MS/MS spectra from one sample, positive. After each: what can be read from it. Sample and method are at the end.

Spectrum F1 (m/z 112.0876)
83.0611	0.13 C4H7N2+ loss of CH3N
84.0823	0.02
95.0597	1.00 C5H7N2+ loss of NH3
96.0613	0.05
110.0715	0.02
112.0869	0.10 precursor
Annotation?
The ion is C5H10N3+. Likely class: Organonitrogen compounds. Possibly formed in the source. RT 0.3 min.

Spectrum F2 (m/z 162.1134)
79.0227	0.08
81.0175	0.10
83.0169	0.05
84.0410	0.02
84.9124	0.05
85.0284	0.24 C4H5O2+ loss of C3H11NO
85.0582	0.15
86.0351	0.02
86.0644	0.02
88.0006	0.01
102.0576	0.04
102.0905	0.12 C5H12NO+ loss of C2H4O2
103.0397	0.20 C4H7O3+ loss of C3H9N
116.0701	0.03 C5H10NO2+ loss of C2H6O
152.9858	0.02
162.1129	1.00 precursor
What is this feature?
The ion is C7H16NO3+. RT 0.4 min.

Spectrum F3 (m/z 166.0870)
77.0389	0.03
79.0217	0.06
79.0533	0.05 C6H7+ loss of C3H5NO2
90.0548	0.06
91.0544	0.05 C7H7+ loss of C2H5NO2
93.0704	0.06 C7H9+ loss of C2H3NO2
95.0494	0.07 C6H7O+ loss of C3H5NO
100.0018	0.04
101.9974	0.03
103.0539	0.42 C8H7+ loss of CH5NO2
104.0567	0.02
105.0448	0.03
108.0171	0.18
119.0499	0.03
120.0808	1.00 C8H10N+ loss of CH2O2
121.0868	0.02
123.0424	0.03
What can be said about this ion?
C9H11NO2, [M+H]+: Phenylalanine or an isomer (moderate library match). C(c1ccccc1)C(N)C(=O)O. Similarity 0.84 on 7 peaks. RT 0.4 min.

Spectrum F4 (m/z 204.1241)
79.0213	0.13
84.0462	0.03
84.0795	0.02
85.0287	1.00 C4H5O2+
108.0095	0.02
112.1121	0.06 C7H14N+ loss of C2H4O4
113.1205	0.02
118.0660	0.08 C8H8N+ loss of CH10O4
126.0217	0.07
144.1023	0.05 C7H14NO2+ loss of C2H4O2
146.0581	0.03
204.1233	0.24 precursor
Which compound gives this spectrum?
The ion is C9H18NO4+. RT 0.4 min.

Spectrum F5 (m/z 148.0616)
84.0448	1.00 C4H6NO+ loss of CH2O2 + H2O
84.0809	0.21
85.0282	0.03 C4H5O2+ loss of CH5NO2
85.0475	0.06
102.0556	0.07 C4H8NO2+ loss of CH2O2
108.0163	0.04
130.0516	0.12 C5H8NO3+ loss of H2O
What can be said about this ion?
Putatively glutamic acid (C5H9NO4, [M+H]+): NC(CCC(=O)O)C(=O)O. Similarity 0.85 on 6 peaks. RT 0.4 min.

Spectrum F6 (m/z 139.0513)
79.0210	0.16
93.0448	0.89 C5H5N2+ loss of CH2O2
94.0499	0.05
95.0609	0.15 C5H7N2+ loss of CO2
97.0391	0.03 C4H5N2O+ loss of C2H2O
121.0398	1.00 C6H5N2O+ loss of H2O
122.0431	0.05
139.0512	0.34 precursor
Identity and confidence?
[M+H]+ of Urocanic acid (C6H6N2O2); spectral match. O=C(O)C=Cc1c[nH]cn1. Class: Organoheterocyclic compounds / Azoles. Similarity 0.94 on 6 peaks. RT 0.6 min.

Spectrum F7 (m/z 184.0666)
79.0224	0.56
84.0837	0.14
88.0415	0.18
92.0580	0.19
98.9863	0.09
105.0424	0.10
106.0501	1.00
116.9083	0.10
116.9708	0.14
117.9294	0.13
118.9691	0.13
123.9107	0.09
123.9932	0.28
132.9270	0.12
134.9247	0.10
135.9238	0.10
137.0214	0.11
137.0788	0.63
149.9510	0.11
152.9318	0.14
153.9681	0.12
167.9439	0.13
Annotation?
Unassigned. RT 0.6 min.

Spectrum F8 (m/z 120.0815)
77.0398	0.06 C6H5+ loss of C2H5N
91.0548	0.21 C7H7+ loss of CH3N
92.0578	0.02
93.0699	0.11 C7H9+ loss of HCN
95.0498	0.09
103.0545	1.00 C8H7+ loss of NH3
104.0581	0.05
105.0447	0.33
118.0666	0.04
120.0807	0.80 precursor
Annotation?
The ion is C8H10N+. RT 0.9 min.

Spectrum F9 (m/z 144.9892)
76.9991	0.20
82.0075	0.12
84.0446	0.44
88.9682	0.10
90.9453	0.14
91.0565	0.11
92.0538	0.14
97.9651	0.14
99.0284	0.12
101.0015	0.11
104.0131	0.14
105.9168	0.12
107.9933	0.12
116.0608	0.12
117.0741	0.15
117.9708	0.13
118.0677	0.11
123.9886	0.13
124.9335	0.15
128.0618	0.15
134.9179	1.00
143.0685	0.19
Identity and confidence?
Not annotated. RT 1.0 min.

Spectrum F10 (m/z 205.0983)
85.0282	0.04
91.0568	0.07
103.0547	0.06
115.0550	0.23 C9H7+ loss of C2H6N2O2
116.0610	0.05
117.0603	0.12
118.0653	1.00 C8H8N+ (piece *c1c[nH]c2ccccc12)
119.0699	0.08
126.0263	0.05
130.0659	0.22 C9H8N+ indolylmethyl (quinolinium)
132.0826	0.23 C9H10N+ (piece *Cc1c[nH]c2ccccc12)
133.0867	0.05
141.0578	0.05
142.0655	0.20 C10H8N+ loss of CH5NO2
143.0745	0.32
144.0802	0.29 C10H10N+ loss of CH3NO2
145.0816	0.05
146.0597	0.59 C9H8NO+ loss of C2H5NO
155.0577	0.05
159.0950	0.08
170.0622	0.14
188.0711	0.23 C11H10NO2+ loss of NH3
Identity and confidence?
[M+H]+ of Tryptophan (C11H12N2O2); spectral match. NC(Cc1c[nH]c2ccccc12)C(=O)O. Belongs to Indoles and derivatives. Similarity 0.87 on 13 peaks. RT 1.0 min.

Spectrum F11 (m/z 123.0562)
78.0327	0.08 C5H4N+ loss of CH3NO
79.0404	0.03
80.0496	0.79 C5H6N+ loss of HNCO
81.0534	0.02
96.0449	0.15 C5H6NO+ loss of HCN
106.0283	0.03
123.0556	1.00 precursor
What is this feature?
C6H6N2O, seen as [M+H]+; assigned to Nicotinamide, NC(=O)c1cccnc1. Likely class: Pyridines and derivatives. RT 1.0 min.
Possible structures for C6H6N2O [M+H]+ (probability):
Nicotinamide, NC(=O)c1cccnc1, p=90%
other, p=10%

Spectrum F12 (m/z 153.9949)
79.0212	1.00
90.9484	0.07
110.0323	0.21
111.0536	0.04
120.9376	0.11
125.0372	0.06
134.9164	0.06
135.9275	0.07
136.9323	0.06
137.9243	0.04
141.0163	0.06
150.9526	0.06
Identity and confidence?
Unknown. RT 1.1 min.

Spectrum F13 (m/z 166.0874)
79.0217	0.03
79.0539	0.11 C6H7+ loss of C3H5NO2
84.9604	0.03
85.0587	0.03
88.0779	0.02
91.0536	0.06 C7H7+ loss of C2H5NO2
93.0703	0.16 C7H9+ loss of C2H3NO2
95.0074	0.03
95.0479	0.04 C6H7O+ loss of C3H5NO
103.0545	0.50 C8H7+ loss of CH5NO2
104.0582	0.03
105.0215	0.02
105.0440	0.10
116.9104	0.02
120.0470	0.02
120.0802	1.00 C8H10N+ loss of CH2O2
121.0845	0.10
134.9218	0.04
Which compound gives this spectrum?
Level 3: C9H11NO2 | [M+H]+ | Phenylalanine or isomer | NC(Cc1ccccc1)C(=O)O. Belongs to Organic acids and derivatives > Carboxylic acids and derivatives. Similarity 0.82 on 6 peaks. RT 1.2 min.

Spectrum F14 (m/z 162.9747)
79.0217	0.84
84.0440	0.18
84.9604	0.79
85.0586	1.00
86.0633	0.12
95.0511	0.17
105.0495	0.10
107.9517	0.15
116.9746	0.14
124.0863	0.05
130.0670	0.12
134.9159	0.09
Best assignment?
No annotation. RT 1.4 min.

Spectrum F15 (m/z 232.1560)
76.9286	0.04
79.0230	0.06
81.0344	0.04
85.0286	1.00 C4H5O2+
86.0963	0.04
88.9519	0.05
89.0654	0.04
100.9333	0.04
122.9458	0.04
128.9421	0.06
137.0329	0.07
137.9284	0.04
144.1029	0.13 C7H14NO2+ loss of C4H8O2
144.9585	0.04
162.9693	0.04
171.9654	0.05
173.0812	0.04
180.9830	0.04
188.0978	0.04
207.0675	0.04
209.9562	0.06
232.1526	0.15 precursor
Which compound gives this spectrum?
Lipid: CAR 4:0 (C11H21NO4, [M+H]+). The spectrum gives chain length, not branching or attachment site. RT 1.5 min.

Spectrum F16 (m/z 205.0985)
84.9609	0.06
91.0536	0.11 C7H7+
103.0574	0.03
115.0542	0.15 C9H7+ loss of C2H6N2O2
117.0579	0.22
118.0646	1.00 C8H8N+ (piece *c1c[nH]c2ccccc12)
119.0683	0.13
130.0649	0.11 C9H8N+ indolylmethyl (quinolinium)
132.0811	0.41 C9H10N+ (piece *Cc1c[nH]c2ccccc12)
133.0838	0.03
134.9579	0.06
142.0641	0.20 C10H8N+ loss of CH5NO2
143.0738	0.50
144.0804	0.48 C10H10N+ loss of CH3NO2
145.0871	0.06
146.0594	0.89 C9H8NO+ loss of C2H5NO
147.0643	0.05
155.0602	0.06
159.0912	0.13 C10H11N2+ tryptophan immonium
170.0610	0.14 C11H8NO+ loss of H2O + NH3
188.0696	0.62 C11H10NO2+ loss of NH3
189.0762	0.04
Identity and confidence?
Level 2: Tryptophan | C11H12N2O2 | [M+H]+ | NC(Cc1c[nH]c2ccccc12)C(=O)O. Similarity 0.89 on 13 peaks. RT 1.5 min.

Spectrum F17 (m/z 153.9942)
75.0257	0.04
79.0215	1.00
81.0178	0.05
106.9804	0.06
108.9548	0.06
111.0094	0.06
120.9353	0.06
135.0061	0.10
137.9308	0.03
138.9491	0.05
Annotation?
No confident match or formula. RT 1.6 min.

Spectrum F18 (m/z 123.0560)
78.0329	0.12 C5H4N+ loss of CH3NO
79.0424	0.03
80.0492	0.97 C5H6N+ loss of HNCO
81.0525	0.07
96.0449	0.15 C5H6NO+ loss of HCN
106.0288	0.04 C6H4NO+ loss of NH3
123.0555	1.00 precursor
Best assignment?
C6H6N2O, seen as [M+H]+; assigned to Nicotinamide, NC(=O)c1cccnc1. Likely class: Pyridines and derivatives. RT 1.6 min.
Possible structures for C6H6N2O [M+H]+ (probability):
Nicotinamide, NC(=O)c1cccnc1, p=91%
other, p=9%

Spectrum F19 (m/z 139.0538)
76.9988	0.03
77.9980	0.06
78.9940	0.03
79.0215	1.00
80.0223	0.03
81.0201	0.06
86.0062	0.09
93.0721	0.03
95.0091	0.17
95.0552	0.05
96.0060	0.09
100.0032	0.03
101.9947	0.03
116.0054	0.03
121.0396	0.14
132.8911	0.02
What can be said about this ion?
No annotation. RT 1.7 min.

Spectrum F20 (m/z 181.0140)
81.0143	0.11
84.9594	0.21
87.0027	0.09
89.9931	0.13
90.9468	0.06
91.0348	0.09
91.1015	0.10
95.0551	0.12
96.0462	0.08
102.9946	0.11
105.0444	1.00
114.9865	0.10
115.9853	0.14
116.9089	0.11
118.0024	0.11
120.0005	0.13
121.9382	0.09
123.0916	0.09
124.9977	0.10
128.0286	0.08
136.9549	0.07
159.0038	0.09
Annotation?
No annotation. RT 1.7 min.

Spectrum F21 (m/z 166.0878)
78.0140	0.04
79.0220	0.15
79.0550	0.05 C6H7+ loss of C3H5NO2
81.0198	0.08
84.9579	0.11
87.0546	0.03
88.0748	0.07
88.9913	0.05
90.0535	0.04 C3H8NO2+ loss of C6H4
92.0600	0.05
101.9496	0.04
103.0534	0.35 C8H7+ loss of CH5NO2
105.0322	0.04
116.0059	0.04
120.0805	1.00 C8H10N+ loss of CH2O2
121.0640	0.04
121.0849	0.04
123.9929	0.12
134.9234	0.04
134.9584	0.04
152.9292	0.07
156.9425	0.05
Best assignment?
C9H12NO2+; most likely C9H11NO2 as [M+H]+. No structure assigned. RT 1.8 min.
Possible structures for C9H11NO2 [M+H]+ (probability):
Phenylalanine, NC(Cc1ccccc1)C(=O)O, p=26%
Atrolactamide, CC(O)(C(N)=O)c1ccccc1, p=3%
other, p=71%

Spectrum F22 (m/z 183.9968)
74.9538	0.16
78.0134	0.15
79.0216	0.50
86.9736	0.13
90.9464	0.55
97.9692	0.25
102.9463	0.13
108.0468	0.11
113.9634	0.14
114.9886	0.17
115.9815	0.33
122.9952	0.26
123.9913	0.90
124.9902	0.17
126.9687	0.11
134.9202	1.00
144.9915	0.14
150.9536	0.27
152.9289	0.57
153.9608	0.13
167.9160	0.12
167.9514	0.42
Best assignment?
Unknown. RT 2.0 min.

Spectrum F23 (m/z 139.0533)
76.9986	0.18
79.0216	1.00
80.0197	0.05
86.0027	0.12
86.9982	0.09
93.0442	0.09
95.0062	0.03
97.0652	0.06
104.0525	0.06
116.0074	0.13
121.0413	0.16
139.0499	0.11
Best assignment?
Unassigned. RT 2.2 min.

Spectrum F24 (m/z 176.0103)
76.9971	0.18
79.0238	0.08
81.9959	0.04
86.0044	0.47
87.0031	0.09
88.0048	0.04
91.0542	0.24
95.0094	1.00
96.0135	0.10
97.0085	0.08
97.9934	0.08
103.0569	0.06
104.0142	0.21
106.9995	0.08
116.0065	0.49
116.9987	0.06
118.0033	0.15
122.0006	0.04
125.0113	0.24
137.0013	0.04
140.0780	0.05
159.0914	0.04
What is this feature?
No confident match or formula. RT 2.3 min.

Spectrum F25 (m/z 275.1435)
79.0209	0.28 C2H7OS+
79.0542	0.49 C6H7+
81.0685	0.47 C6H9+
82.0653	0.25 C5H8N+
83.0879	0.37
84.0813	0.34 C5H10N+
86.0064	0.96 C3H4NS+
86.0994	0.26
86.9893	0.68 C3H3OS+
91.0540	0.94 C7H7+
92.0577	0.28
93.0710	0.65 C7H9+
95.0871	0.46 C7H11+
97.0113	1.00 C5H5S+
132.0129	0.85 C4H6NO2S+
135.0815	0.35 C9H11O+
151.0569	0.31 C9H11S+
154.1231	0.38 C9H16NO+
195.0887	0.26
212.1107	0.74 C11H18NOS+ loss of CH5NO2
230.1218	0.25 C11H20NO2S+ loss of CH3NO
275.1443	0.57 precursor
Best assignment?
Best ion formula, uncertain: C12H23N2O3S+. RT 2.4 min.

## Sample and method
Sample origin: Mus musculus
MS platform: maXis
Material: footpad tissue
Project: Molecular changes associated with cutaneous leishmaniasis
Tags: Leishmania major, cutaneous leishmaniasis, footpads, cell culture, parasite
Repository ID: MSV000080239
